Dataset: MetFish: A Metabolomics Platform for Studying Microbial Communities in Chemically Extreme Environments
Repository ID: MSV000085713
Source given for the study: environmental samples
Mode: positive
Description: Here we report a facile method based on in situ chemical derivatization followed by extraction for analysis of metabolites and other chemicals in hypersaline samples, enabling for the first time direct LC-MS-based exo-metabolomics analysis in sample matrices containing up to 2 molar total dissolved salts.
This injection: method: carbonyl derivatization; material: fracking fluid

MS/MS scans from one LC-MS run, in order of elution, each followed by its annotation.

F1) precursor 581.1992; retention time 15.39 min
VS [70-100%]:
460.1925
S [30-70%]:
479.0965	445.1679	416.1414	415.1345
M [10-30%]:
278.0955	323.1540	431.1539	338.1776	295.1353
Not annotated.

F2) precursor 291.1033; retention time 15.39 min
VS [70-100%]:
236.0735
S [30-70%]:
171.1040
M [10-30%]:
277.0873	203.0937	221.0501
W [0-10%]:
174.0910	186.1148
Not annotated.

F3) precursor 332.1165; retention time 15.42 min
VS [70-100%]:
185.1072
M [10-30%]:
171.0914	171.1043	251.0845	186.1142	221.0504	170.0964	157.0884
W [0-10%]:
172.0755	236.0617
Likely formula C15H17N5O2S ([M+H]+, ion C15H18N5O2S+). Likely class: Naphthalenes. Confidence 0.98.
Annotated peaks: 221.0504 C9H9N4OS+; 185.1072 C12H13N2+; 172.0755 C11H10NO+

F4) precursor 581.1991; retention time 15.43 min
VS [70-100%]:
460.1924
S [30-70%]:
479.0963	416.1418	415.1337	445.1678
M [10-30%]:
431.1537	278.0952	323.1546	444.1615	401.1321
No confident match or formula.

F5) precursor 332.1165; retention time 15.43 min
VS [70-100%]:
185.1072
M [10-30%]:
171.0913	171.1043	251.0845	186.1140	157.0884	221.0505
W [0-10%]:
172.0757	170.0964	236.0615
Likely formula C15H17N5O2S ([M+H]+, ion C15H18N5O2S+). Likely class: Naphthalenes. Confidence 0.98.
Annotated peaks: 221.0505 C9H9N4OS+; 185.1072 C12H13N2+; 172.0757 C11H10NO+

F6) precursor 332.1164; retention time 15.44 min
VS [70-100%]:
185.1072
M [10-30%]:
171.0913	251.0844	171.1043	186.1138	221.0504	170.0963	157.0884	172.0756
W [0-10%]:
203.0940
Likely formula C15H17N5O2S ([M+H]+, ion C15H18N5O2S+). Likely class: Naphthalenes. Confidence 0.98.
Annotated peaks: 221.0504 C9H9N4OS+; 185.1072 C12H13N2+; 172.0756 C11H10NO+

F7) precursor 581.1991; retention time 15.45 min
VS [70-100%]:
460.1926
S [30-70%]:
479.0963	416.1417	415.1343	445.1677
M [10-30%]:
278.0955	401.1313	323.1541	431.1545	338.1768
Unknown.

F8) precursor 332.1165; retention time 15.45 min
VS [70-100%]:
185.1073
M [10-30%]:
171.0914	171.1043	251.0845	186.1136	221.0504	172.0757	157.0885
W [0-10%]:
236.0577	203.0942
Likely formula C15H17N5O2S ([M+H]+, ion C15H18N5O2S+). Likely class: Naphthalenes. Confidence 0.98.
Annotated peaks: 221.0504 C9H9N4OS+; 185.1073 C12H13N2+; 172.0757 C11H10NO+

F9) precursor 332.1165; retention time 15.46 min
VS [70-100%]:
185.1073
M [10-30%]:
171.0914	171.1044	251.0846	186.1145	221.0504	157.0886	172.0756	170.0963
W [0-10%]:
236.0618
Likely formula C15H17N5O2S ([M+H]+, ion C15H18N5O2S+). Likely class: Naphthalenes. Confidence 0.98.
Annotated peaks: 221.0504 C9H9N4OS+; 185.1073 C12H13N2+; 172.0756 C11H10NO+

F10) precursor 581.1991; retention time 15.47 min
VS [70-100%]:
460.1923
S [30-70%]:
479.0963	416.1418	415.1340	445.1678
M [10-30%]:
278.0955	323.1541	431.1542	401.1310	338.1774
Not annotated.

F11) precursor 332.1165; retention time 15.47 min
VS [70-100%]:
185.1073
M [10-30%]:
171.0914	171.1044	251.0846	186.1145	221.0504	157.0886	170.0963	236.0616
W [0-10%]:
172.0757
Likely formula C15H17N5O2S ([M+H]+, ion C15H18N5O2S+). Likely class: Naphthalenes. Confidence 0.98.
Annotated peaks: 221.0504 C9H9N4OS+; 185.1073 C12H13N2+; 172.0757 C11H10NO+

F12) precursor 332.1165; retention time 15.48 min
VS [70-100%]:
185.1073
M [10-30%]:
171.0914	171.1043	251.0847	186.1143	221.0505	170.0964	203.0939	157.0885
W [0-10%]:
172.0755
Likely formula C15H17N5O2S ([M+H]+, ion C15H18N5O2S+). Likely class: Naphthalenes. Confidence 0.98.
Annotated peaks: 221.0505 C9H9N4OS+; 185.1073 C12H13N2+; 172.0755 C11H10NO+

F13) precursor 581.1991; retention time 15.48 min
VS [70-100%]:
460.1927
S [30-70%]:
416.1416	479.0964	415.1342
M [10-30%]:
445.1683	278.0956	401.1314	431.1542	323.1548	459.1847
No annotation.

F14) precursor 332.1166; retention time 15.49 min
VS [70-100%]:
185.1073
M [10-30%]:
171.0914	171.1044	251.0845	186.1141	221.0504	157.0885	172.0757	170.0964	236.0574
Likely formula C15H17N5O2S ([M+H]+, ion C15H18N5O2S+). Likely class: Naphthalenes. Confidence 0.98.
Annotated peaks: 221.0504 C9H9N4OS+; 185.1073 C12H13N2+; 172.0757 C11H10NO+

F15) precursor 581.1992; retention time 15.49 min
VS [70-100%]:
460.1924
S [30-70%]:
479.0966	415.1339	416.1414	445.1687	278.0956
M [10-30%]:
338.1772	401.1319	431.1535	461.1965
Unassigned.

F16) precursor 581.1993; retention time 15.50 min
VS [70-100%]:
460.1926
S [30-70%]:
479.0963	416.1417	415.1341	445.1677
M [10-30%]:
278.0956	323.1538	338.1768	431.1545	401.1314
No confident match or formula.

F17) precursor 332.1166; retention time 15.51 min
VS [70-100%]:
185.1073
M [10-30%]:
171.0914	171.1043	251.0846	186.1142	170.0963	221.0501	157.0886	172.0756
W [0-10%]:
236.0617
Likely formula C15H17N5O2S ([M+H]+, ion C15H18N5O2S+). Likely class: Naphthalenes. Confidence 0.98.
Annotated peaks: 221.0501 C9H9N4OS+; 185.1073 C12H13N2+; 172.0756 C11H10NO+

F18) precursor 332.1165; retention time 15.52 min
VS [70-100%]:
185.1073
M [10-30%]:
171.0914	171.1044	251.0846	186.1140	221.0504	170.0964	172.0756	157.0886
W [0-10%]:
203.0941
Likely formula C15H17N5O2S ([M+H]+, ion C15H18N5O2S+). Likely class: Naphthalenes. Confidence 0.98.
Annotated peaks: 221.0504 C9H9N4OS+; 185.1073 C12H13N2+; 172.0756 C11H10NO+

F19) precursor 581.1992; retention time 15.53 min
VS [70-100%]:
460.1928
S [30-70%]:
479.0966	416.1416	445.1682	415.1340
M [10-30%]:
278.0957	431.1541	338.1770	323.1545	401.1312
Unassigned.

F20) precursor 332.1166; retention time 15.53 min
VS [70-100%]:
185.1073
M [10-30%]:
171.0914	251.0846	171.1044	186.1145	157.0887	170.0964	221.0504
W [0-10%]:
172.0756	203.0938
Likely formula C15H17N5O2S ([M+H]+, ion C15H18N5O2S+). Likely class: Naphthalenes. Confidence 0.98.
Annotated peaks: 221.0504 C9H9N4OS+; 185.1073 C12H13N2+; 172.0756 C11H10NO+

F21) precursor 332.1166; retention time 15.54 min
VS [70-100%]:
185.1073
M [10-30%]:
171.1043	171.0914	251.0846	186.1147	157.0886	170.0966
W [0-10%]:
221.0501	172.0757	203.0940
Likely formula C15H17N5O2S ([M+H]+, ion C15H18N5O2S+). Likely class: Naphthalenes. Confidence 0.98.
Annotated peaks: 221.0501 C9H9N4OS+; 185.1073 C12H13N2+; 172.0757 C11H10NO+

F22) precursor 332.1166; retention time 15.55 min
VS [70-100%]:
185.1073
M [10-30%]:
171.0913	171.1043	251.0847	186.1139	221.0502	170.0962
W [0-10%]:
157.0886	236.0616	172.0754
Likely formula C15H17N5O2S ([M+H]+, ion C15H18N5O2S+). Likely class: Naphthalenes. Confidence 0.98.
Annotated peaks: 221.0502 C9H9N4OS+; 185.1073 C12H13N2+; 172.0754 C11H10NO+

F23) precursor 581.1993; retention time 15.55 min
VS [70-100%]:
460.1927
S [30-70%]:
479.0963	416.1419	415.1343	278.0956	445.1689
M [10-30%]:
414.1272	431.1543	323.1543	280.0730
Unknown.

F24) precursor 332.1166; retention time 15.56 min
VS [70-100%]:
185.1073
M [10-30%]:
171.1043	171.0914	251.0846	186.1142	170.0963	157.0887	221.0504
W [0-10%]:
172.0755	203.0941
Likely formula C15H17N5O2S ([M+H]+, ion C15H18N5O2S+). Likely class: Naphthalenes. Confidence 0.98.
Annotated peaks: 221.0504 C9H9N4OS+; 185.1073 C12H13N2+; 172.0755 C11H10NO+

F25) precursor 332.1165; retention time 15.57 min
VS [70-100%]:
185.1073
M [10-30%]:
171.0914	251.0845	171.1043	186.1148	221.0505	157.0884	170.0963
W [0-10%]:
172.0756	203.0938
Likely formula C15H17N5O2S ([M+H]+, ion C15H18N5O2S+). Likely class: Naphthalenes. Confidence 0.98.
Annotated peaks: 221.0505 C9H9N4OS+; 185.1073 C12H13N2+; 172.0756 C11H10NO+

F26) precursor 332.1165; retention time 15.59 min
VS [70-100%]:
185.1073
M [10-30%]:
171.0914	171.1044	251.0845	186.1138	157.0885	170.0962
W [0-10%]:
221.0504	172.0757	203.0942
Likely formula C15H17N5O2S ([M+H]+, ion C15H18N5O2S+). Likely class: Naphthalenes. Confidence 0.98.
Annotated peaks: 221.0504 C9H9N4OS+; 185.1073 C12H13N2+; 172.0757 C11H10NO+

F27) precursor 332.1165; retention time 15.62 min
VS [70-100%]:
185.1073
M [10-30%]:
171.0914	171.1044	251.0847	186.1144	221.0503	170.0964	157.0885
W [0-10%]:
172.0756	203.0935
Likely formula C15H17N5O2S ([M+H]+, ion C15H18N5O2S+). Likely class: Naphthalenes. Confidence 0.98.
Annotated peaks: 221.0503 C9H9N4OS+; 185.1073 C12H13N2+; 172.0756 C11H10NO+

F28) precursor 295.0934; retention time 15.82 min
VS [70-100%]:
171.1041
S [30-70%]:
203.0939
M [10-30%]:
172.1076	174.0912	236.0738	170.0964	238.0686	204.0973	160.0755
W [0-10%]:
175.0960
No annotation.

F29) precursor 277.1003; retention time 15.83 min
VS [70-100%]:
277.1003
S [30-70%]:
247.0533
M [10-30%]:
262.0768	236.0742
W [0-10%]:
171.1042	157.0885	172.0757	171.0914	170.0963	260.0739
Likely formula C14H16N2O2S ([M+H]+, ion C14H17N2O2S+). Confidence 0.99.
Annotated peaks: 277.1003 precursor; 260.0739 C14H14NO2S+ (NH3 lost); 247.0533 C12H11N2O2S+ (C2H6 lost); 172.0757 C11H10NO+

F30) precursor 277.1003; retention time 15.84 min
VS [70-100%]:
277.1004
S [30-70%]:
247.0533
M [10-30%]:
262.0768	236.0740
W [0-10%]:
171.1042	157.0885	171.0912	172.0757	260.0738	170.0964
Likely formula C14H16N2O2S ([M+H]+, ion C14H17N2O2S+). Confidence 0.99.
Annotated peaks: 277.1004 precursor; 260.0738 C14H14NO2S+ (NH3 lost); 247.0533 C12H11N2O2S+ (C2H6 lost); 172.0757 C11H10NO+
